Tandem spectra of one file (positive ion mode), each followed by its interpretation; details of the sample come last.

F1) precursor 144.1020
[55.0186,282] [C3H3O+];[62.9298,750];[70.0658,1141] [C4H8N+];[71.0498,1298] [C4H7O+];[72.0815,462] [C4H10N+];[81.0698,332] [C6H9+]
[84.0449,301] [C4H6NO+];[84.0814,353] [C5H10N+];[85.0290,567] [C4H5O2+];[88.0392,250] [C3H6NO2+];[88.0764,901] [C4H10NO+];[93.0375,301]
[97.0080,270];[98.0605,3694] [C5H8NO+];[98.0969,5420] [C6H12N+];[99.0446,3960] [C5H7O2+];[120.0238,388];[121.9665,2932]
[122.0195,455];[126.0552,308];[127.0389,997];[144.1020,10000] [precursor]
Call: Ion formula C7H14NO2+; adduct and structure open. Likely class: Carboxylic acids and derivatives. Elutes at 371 s.

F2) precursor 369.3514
[57.0708,535] [C4H9+];[67.0551,803] [C5H7+];[69.0706,780] [C5H9+];[79.0550,479] [C6H7+];[81.0705,1844] [C6H9+];[83.0861,949] [C6H11+]
[91.0546,466] [C7H7+];[93.0704,839] [C7H9+];[95.0860,1703] [C7H11+];[105.0703,840] [C8H9+];[107.0860,845] [C8H11+];[109.1015,1613] [C8H13+]
[119.0856,702] [C9H11+];[121.1013,674] [C9H13+];[123.1172,618] [C9H15+];[133.1013,754] [C10H13+];[135.1169,1349] [C10H15+];[147.1168,2268] [C11H15+]
[149.1326,695] [C11H17+];[161.1325,1578] [C12H17+];[175.1483,693] [C13H19+];[369.3513,10000] [precursor]
Call: Ion formula C27H45+; adduct and structure open. Likely class: Steroids and steroid derivatives. Elutes at 372 s.
Possible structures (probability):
Cholestan-3-One, CC(C)CCCC(C)C1CCC2C3CCC4CC(=O)CCC4(C)C3CCC12C as [M+H-H2O]+, p=0.18
5-beta-cholestan-3-beta,6-beta-diol, CC(C)CCCC(C)C1CCC2C3CC(O)C4CC(O)CCC4(C)C3CCC12C as [M+H-2H2O]+, p=0.07
5beta-cholestane-3alpha,7alpha-diol, CC(C)CCCC(C)C1CCC2C3C(O)CC4CC(O)CCC4(C)C3CCC12C as [M+H-2H2O]+, p=0.06
5alpha-Hydroxycholesterol, CC(C)CCCC(C)C1CCC2C3CCC4(O)CC(O)CCC4(C)C3CCC12C as [M+H-2H2O]+, p=0.06
CC(C)CCCC(C)C1CCC2C3CCC4CC(O)CC(O)C4(C)C3CCC12C as [M+H-2H2O]+, p=0.05
not listed, p=0.58

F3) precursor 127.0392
[53.0393,304] [C4H5+];[55.0187,947] [C3H3O+];[57.0343,2084] [C3H5O+];[65.9699,104];[66.9836,101];[69.0454,128]
[71.0498,1274] [C4H7O+];[81.0340,483] [C5H5O+];[81.0452,368];[81.0704,434];[82.0529,142];[96.9479,128]
[99.0443,521] [C5H7O2+];[99.0548,126];[99.0926,106];[109.0404,135];[109.0480,287];[127.0391,10000] [precursor]
Call: Ion formula C6H7O3+; adduct and structure open. Elutes at 374 s.

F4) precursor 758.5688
[60.0816,1017] [C3H10N+];[71.0737,394];[86.0970,3967] [C5H12N+];[98.9847,271];[104.1076,350];[125.0000,2832] [C2H6O4P+]
[184.0734,10000] [C5H15NO4P+];[758.5682,6250] [precursor]
Call: Lipid: PC 34:2 (C42H80NO8P, [M+H]+). Elutes at 375 s.

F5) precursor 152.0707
[88.0048,1776];[92.0499,242];[97.0100,1578];[110.0604,9497] [C6H8NO+];[111.0206,1224];[111.0443,368]
[115.9644,307];[133.9748,248];[134.0602,298];[152.0706,10000] [precursor]
Call: C8H9NO2, seen as [M+H]+; assigned to Acetaminophen, CC(=O)Nc1ccc(O)cc1. Elutes at 377 s.
Possible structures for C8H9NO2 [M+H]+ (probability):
Acetaminophen, CC(=O)Nc1ccc(O)cc1, p=0.96
not listed, p=0.04

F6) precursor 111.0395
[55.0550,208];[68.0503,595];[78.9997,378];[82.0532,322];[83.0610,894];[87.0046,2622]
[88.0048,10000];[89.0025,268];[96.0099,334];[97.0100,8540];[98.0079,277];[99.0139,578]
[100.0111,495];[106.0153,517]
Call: No confident match or formula. Elutes at 377 s.

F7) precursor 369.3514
[57.0707,581] [C4H9+];[67.0550,693] [C5H7+];[69.0707,709] [C5H9+];[71.0862,592] [C5H11+];[81.0705,1753] [C6H9+];[83.0861,760] [C6H11+]
[93.0704,867] [C7H9+];[95.0860,2035] [C7H11+];[97.1018,488] [C7H13+];[105.0701,967] [C8H9+];[107.0858,806] [C8H11+];[109.1015,1627] [C8H13+]
[119.0857,638] [C9H11+];[121.1013,645] [C9H13+];[123.1171,696] [C9H15+];[133.1012,787] [C10H13+];[135.1169,1226] [C10H15+];[147.1168,2096] [C11H15+]
[149.1323,535] [C11H17+];[161.1326,1453] [C12H17+];[175.1481,853] [C13H19+];[369.3511,10000] [precursor]
Call: Ion formula C27H45+; adduct and structure open. Likely class: Steroids and steroid derivatives. Elutes at 378 s.
Possible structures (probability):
Cholestan-3-One, CC(C)CCCC(C)C1CCC2C3CCC4CC(=O)CCC4(C)C3CCC12C as [M+H-H2O]+, p=0.18
5-beta-cholestan-3-beta,6-beta-diol, CC(C)CCCC(C)C1CCC2C3CC(O)C4CC(O)CCC4(C)C3CCC12C as [M+H-2H2O]+, p=0.07
5beta-cholestane-3alpha,7alpha-diol, CC(C)CCCC(C)C1CCC2C3C(O)CC4CC(O)CCC4(C)C3CCC12C as [M+H-2H2O]+, p=0.06
5alpha-Hydroxycholesterol, CC(C)CCCC(C)C1CCC2C3CCC4(O)CC(O)CCC4(C)C3CCC12C as [M+H-2H2O]+, p=0.06
CC(C)CCCC(C)C1CCC2C3CCC4CC(O)CC(O)C4(C)C3CCC12C as [M+H-2H2O]+, p=0.05
not listed, p=0.58

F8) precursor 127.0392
[53.0394,337] [C4H5+];[55.0187,941] [C3H3O+];[55.0551,123] [C4H7+];[57.0343,1896] [C3H5O+];[57.0707,132];[67.0550,116]
[69.0455,228];[71.0499,1240] [C4H7O+];[81.0340,465] [C5H5O+];[81.0453,255];[81.0704,424];[85.0290,164] [C4H5O2+]
[85.0654,157];[85.0767,218];[99.0448,291] [C5H7O2+];[109.0286,137] [C6H5O2+];[109.0410,111];[109.0481,352]
[109.1017,169];[127.0391,10000] [precursor]
Call: Ion formula C6H7O3+; adduct and structure open. Elutes at 381 s.

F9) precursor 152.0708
[88.0048,1359];[92.0500,209];[97.0100,1194];[110.0604,8901] [C6H8NO+];[111.0206,926];[111.0443,330]
[115.9643,416];[134.0600,290];[152.0706,10000] [precursor]
Call: C8H9NO2, seen as [M+H]+; assigned to Acetaminophen, CC(=O)Nc1ccc(O)cc1. Elutes at 383 s.
Possible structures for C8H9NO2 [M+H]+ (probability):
Acetaminophen, CC(=O)Nc1ccc(O)cc1, p=0.96
not listed, p=0.04

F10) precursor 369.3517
[55.0550,637] [C4H7+];[57.0706,702] [C4H9+];[67.0550,997] [C5H7+];[69.0707,947] [C5H9+];[81.0705,2269] [C6H9+];[83.0862,848] [C6H11+]
[93.0705,842] [C7H9+];[95.0860,2078] [C7H11+];[97.1018,609] [C7H13+];[105.0702,769] [C8H9+];[107.0859,1013] [C8H11+];[109.1016,1796] [C8H13+]
[119.0856,874] [C9H11+];[121.1014,725] [C9H13+];[123.1171,642] [C9H15+];[133.1012,784] [C10H13+];[135.1168,1598] [C10H15+];[147.1168,2512] [C11H15+]
[149.1324,620] [C11H17+];[161.1324,2047] [C12H17+];[175.1481,733] [C13H19+];[369.3512,10000] [precursor]
Call: Ion formula C27H45+; adduct and structure open. Likely class: Steroids and steroid derivatives. Elutes at 384 s.
Possible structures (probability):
Cholestan-3-One, CC(C)CCCC(C)C1CCC2C3CCC4CC(=O)CCC4(C)C3CCC12C as [M+H-H2O]+, p=0.18
5-beta-cholestan-3-beta,6-beta-diol, CC(C)CCCC(C)C1CCC2C3CC(O)C4CC(O)CCC4(C)C3CCC12C as [M+H-2H2O]+, p=0.07
5beta-cholestane-3alpha,7alpha-diol, CC(C)CCCC(C)C1CCC2C3C(O)CC4CC(O)CCC4(C)C3CCC12C as [M+H-2H2O]+, p=0.06
5alpha-Hydroxycholesterol, CC(C)CCCC(C)C1CCC2C3CCC4(O)CC(O)CCC4(C)C3CCC12C as [M+H-2H2O]+, p=0.06
CC(C)CCCC(C)C1CCC2C3CCC4CC(O)CC(O)C4(C)C3CCC12C as [M+H-2H2O]+, p=0.05
not listed, p=0.58

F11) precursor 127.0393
[53.0394,360] [C4H5+];[55.0187,1002] [C3H3O+];[57.0343,1592] [C3H5O+];[67.9356,132];[69.0454,116];[71.0498,887] [C4H7O+]
[81.0341,514] [C5H5O+];[81.0454,376];[81.0532,157];[81.0706,414];[82.0529,152];[85.0289,152] [C4H5O2+]
[85.0653,181];[85.0764,162];[96.9497,134];[99.0445,446] [C5H7O2+];[99.0918,136];[109.0287,202] [C6H5O2+]
[109.0407,170];[109.0482,293];[109.0651,128];[127.0392,10000] [precursor]
Call: Ion formula C6H7O3+; adduct and structure open. Elutes at 387 s.

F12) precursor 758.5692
[60.0816,949] [C3H10N+];[71.0737,325];[86.0970,3862] [C5H12N+];[98.9849,283];[104.1074,251];[125.0000,2274] [C2H6O4P+]
[184.0733,10000] [C5H15NO4P+];[758.5680,5874] [precursor]
Call: Level 3: PC 34:2 | C42H80NO8P | [M+H]+. Elutes at 387 s.

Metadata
Species: Homo sapiens
Study design: Human samples measured on a Q Exactive instrument, with pooled QC and blank runs.
Method: Q Exactive
Project: data grenoble-08-06-2020-blabla
Repository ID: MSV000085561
